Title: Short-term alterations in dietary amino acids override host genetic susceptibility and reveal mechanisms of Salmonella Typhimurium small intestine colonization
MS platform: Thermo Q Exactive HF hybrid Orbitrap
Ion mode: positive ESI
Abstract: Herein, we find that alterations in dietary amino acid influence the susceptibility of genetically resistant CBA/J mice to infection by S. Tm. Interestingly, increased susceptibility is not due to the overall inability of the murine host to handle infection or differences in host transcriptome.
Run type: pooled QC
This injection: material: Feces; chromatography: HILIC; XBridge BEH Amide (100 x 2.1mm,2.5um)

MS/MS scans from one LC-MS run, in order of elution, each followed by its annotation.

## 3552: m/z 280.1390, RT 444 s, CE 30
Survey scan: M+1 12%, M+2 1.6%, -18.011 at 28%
72.0808 [12] [C4H10N+]; 118.0863 [10] [C5H12NO2+]; 130.0863 [6]; 198.1127 [8] [C10H16NO3+ loss of CH6O4]; 216.1233 [31] [C10H18NO4+ loss of CH2O2 + H2O]; 234.1342 [9] [C10H20NO5+ loss of CH2O2]; 244.1182 [29] [C11H18NO5+ loss of 2 H2O]; 262.1286 [100] [C11H20NO6+ loss of H2O]; 280.1396 [5] [C11H22NO7+ precursor]
Annotation?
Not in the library, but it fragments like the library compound (CC(C)CC(NC(C=O)C(O)C(O)C(O)CO)C(=O)O) offset by -14.0157 = -CH2. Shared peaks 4, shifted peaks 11. Formula C11H21NO7, [M+H]+. Most simply one CH2 fewer (demethylated form or lower homolog), position undetermined. The formula is firmer than the structure.

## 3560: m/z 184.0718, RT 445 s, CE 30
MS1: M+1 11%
95.0607 [6] [C5H7N2+ loss of C2H3NO3]; 110.0712 [100] [C5H8N3+ loss of C2H2O3]; 156.0769 [85] [C6H10N3O2+ loss of CO]; 184.0724 [21] [C7H10N3O3+ precursor]
What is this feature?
The ion is C7H10N3O3+. Likely class: Carboxylic acids and derivatives. Possibly formed in the source. Estimated probability 1.00.

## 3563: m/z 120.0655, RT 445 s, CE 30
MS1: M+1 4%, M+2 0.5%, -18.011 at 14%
56.0498 [69] [C3H6N+ loss of CH2O2 + H2O]; 57.0337 [4] [C3H5O+ loss of CH5NO2]; 74.0601 [100] [C3H8NO+ loss of CH2O2]; 84.0450 [7] [C4H6NO+ loss of 2 H2O]; 102.0552 [20] [C4H8NO2+ loss of H2O]; 120.0657 [6] [C4H10NO3+ precursor]
Best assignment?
The ion is C4H10NO3+. Possibly formed in the source. Estimated probability 1.00.

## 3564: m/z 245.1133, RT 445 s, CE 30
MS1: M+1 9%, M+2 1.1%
70.0652 [100] [C4H8N+]; 245.1133 [70] [C10H17N2O5+ precursor]
Identity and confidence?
C10H17N2O5+; most likely C10H16N2O5 as [M+H]+. No structure assigned. Estimated probability 0.99.
Structure candidates for C10H16N2O5 [M+H]+, most likely first: Prolylglutamic acid, O=C(O)CCC(NC(=O)C1CCCN1)C(=O)O, p=48% | not listed, p=52%

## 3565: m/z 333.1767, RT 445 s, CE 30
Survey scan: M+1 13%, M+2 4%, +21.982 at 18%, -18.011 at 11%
72.0808 [57] [C4H10N+]; 74.0600 [51] [C3H8NO+]; 86.0970 [50] [C5H12N+]; 143.0818 [38] [C6H11N2O2+]; 171.0765 [34] [C7H11N2O3+]; 188.1032 [78] [C7H14N3O3+]; 216.0980 [100] [C8H14N3O4+]; 219.1341 [28] [C9H19N2O4+]; 270.1451 [39] [C12H20N3O4+ loss of CH5NO2]; 315.1664 [98] [C13H23N4O5+ loss of H2O]
Identity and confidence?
C13H25N4O6+; most likely C13H24N4O6 as [M+H]+. No structure assigned. Estimated probability 1.00.
Structure candidates for C13H24N4O6 [M+H]+, most likely first: Asn-Thr-Val, CC(C)C(NC(=O)C(NC(=O)C(N)CC(N)=O)C(C)O)C(=O)O, p=44% | not listed, p=56%

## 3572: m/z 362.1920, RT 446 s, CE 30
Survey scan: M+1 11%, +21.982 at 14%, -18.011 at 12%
84.0447 [5] [C4H6NO+]; 86.0969 [100] [C5H12N+]; 102.0547 [10] [C4H8NO2+]; 120.0654 [13] [C4H10NO3+]; 201.1234 [12] [C9H17N2O3+]; 213.0869 [10] [C9H13N2O4+]; 215.1393 [37] [C10H19N2O3+]; 231.0979 [20] [C9H15N2O5+]; 243.1341 [60] [C11H19N2O4+]; 344.1819 [14] [C15H26N3O6+ loss of H2O]
What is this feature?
C15H28N3O7+; most likely C15H27N3O7 as [M+H]+. No structure assigned. Likely class: Polypeptides. Estimated probability 0.99.
Structure candidates for C15H27N3O7 [M+H]+, most likely first: Ile-Glu-Thr, CCC(C)C(N)C(=O)NC(CCC(=O)O)C(=O)NC(C(=O)O)C(C)O, p=25% | Leu-Glu-Thr, CC(C)CC(N)C(=O)NC(CCC(=O)O)C(=O)NC(C(=O)O)C(C)O, p=5% | not listed, p=70%

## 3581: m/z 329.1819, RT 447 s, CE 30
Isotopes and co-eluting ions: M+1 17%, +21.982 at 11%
70.0652 [26] [C4H8N+]; 72.0808 [100] [C4H10N+]; 116.0706 [64] [C5H10NO2+]; 169.0973 [19] [C8H13N2O2+]; 196.0606 [30] [C9H10NO4+]; 197.0921 [20] [C9H13N2O3+]; 214.1187 [100] [C9H16N3O3+]; 230.1137 [18] [C9H16N3O4+ loss of C5H9NO]; 311.1325 [32]; 329.1824 [16] [C14H25N4O5+ precursor]
What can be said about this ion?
The ion is C14H25N4O5+. Estimated probability 1.00.

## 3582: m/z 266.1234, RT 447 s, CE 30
60.0810 [10] [C3H10N+]; 73.0284 [9] [C3H5O2+]; 85.0289 [21] [C4H5O2+]; 87.0445 [35] [C4H7O2+]; 98.0600 [9] [C5H8NO+]; 99.0444 [11] [C5H7O2+]; 104.1071 [100] [C5H14NO+]; 116.0706 [24] [C5H10NO2+]; 127.0391 [9] [C6H7O3+]; 248.1126 [23] [C10H18NO6+ loss of H2O]
Best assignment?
C10H20NO7+; most likely C10H19NO7 as [M+H]+. No structure assigned. Estimated probability 0.98.
Structure candidates for C10H19NO7 [M+H]+, most likely first: 1-[(3-carboxypropyl)amino]-1-deoxy-fructofuranose, O=C(O)CCCNCC1(O)OC(CO)C(O)C1O, p=18% | O=C(O)CCCNCC1(O)OCC(O)C(O)C1O, p=6% | not listed, p=76%

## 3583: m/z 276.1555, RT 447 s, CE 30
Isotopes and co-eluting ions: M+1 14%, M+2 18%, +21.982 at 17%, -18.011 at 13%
72.0808 [100] [C4H10N+]; 86.0968 [30] [C5H12N+]; 143.1180 [66] [C7H15N2O+]; 171.1131 [33] [C8H15N2O2+]; 177.0871 [26] [C6H13N2O4+ loss of C5H9NO]; 186.0874 [26] [C7H12N3O3+ loss of C4H10O2]; 195.1130 [28] [C10H15N2O2+ loss of CH7NO3]; 201.1237 [23] [C9H17N2O3+ loss of C2H5NO2]; 230.1391 [39]; 258.1332 [38]
Best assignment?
C11H22N3O5+; most likely C11H21N3O5 as [M+H]+. No structure assigned. Estimated probability 1.00.

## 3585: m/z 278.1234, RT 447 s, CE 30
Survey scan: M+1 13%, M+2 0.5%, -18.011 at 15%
70.0652 [5] [C4H8N+]; 116.0705 [10] [C5H10NO2+]; 128.0706 [18] [C6H10NO2+]; 214.1075 [10] [C10H16NO4+ loss of CH2O2 + H2O]; 232.1181 [15] [C10H18NO5+ loss of CH2O2]; 242.1024 [38] [C11H16NO5+ loss of 2 H2O]; 260.1129 [100] [C11H18NO6+ loss of H2O]; 278.1235 [14] [C11H20NO7+ precursor]
Which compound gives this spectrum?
C11H20NO7+; most likely C11H19NO7 as [M+H]+. No structure assigned. Estimated probability 0.99.
Structure candidates for C11H19NO7 [M+H]+, most likely first: N-(1-Deoxy-1-fructosyl)proline, O=C(O)C1CCCN1CC1(O)OC(CO)C(O)C1O, p=14% | O=C(O)C1CCCN1CC1(O)OCC(O)C(O)C1O, p=14% | O=C(OCC1OC(O)C(O)C(O)C1O)C1CCCN1, p=4% | O=CC(O)C(O)C(O)C(O)CN1CCCC1C(=O)O (in silico), p=4% | not listed, p=64%

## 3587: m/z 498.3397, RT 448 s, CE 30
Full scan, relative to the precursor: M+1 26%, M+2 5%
70.0652 [19] [C4H8N+]; 86.0969 [18] [C5H12N+]; 115.0864 [3] [C5H11N2O+]; 140.0818 [6] [C6H10N3O+]; 158.0925 [4] [C6H12N3O2+]; 175.1191 [11] [C6H15N4O2+]; 199.1807 [6] [C11H23N2O+]; 255.1451 [13] [C11H19N4O3+]; 272.1718 [9] [C11H22N5O3+]; 498.3398 [100] [C23H44N7O5+ precursor]
Annotation?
C23H44N7O5+; most likely C23H43N7O5 as [M+H]+. No structure assigned. Likely class: Polypeptides. Estimated probability 1.00.
Structure candidates for C23H43N7O5 [M+H]+, most likely first: CCC(C)C(N)C(=O)NC(C(=O)N1CCCC1C(=O)NC(CCCNC(=N)N)C(=O)O)C(C)CC (in silico), p=6% | CCC(C)C(NC(=O)C(N)CC(C)C)C(=O)N1CCCC1C(=O)NC(CCCNC(=N)N)C(=O)O (in silico), p=4% | CCC(C)C(N)C(=O)NC(CC(C)C)C(=O)N1CCCC1C(=O)NC(CCCNC(=N)N)C(=O)O (in silico), p=4% | not listed, p=86%

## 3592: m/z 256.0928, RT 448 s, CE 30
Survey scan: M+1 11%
99.0554 [2] [C4H7N2O+]; 127.0502 [3] [C5H7N2O2+]; 150.0661 [2] [C7H8N3O+]; 164.0821 [2] [C8H10N3O+ loss of C2H4O4]; 196.0718 [36] [C8H10N3O3+ loss of C2H4O2]; 210.0874 [23] [C9H12N3O3+ loss of CH2O2]; 238.0819 [1] [C10H12N3O4+ loss of H2O]; 256.0927 [100] [C10H14N3O5+ precursor]
Annotation?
The ion is C10H14N3O5+. Estimated probability 0.99.
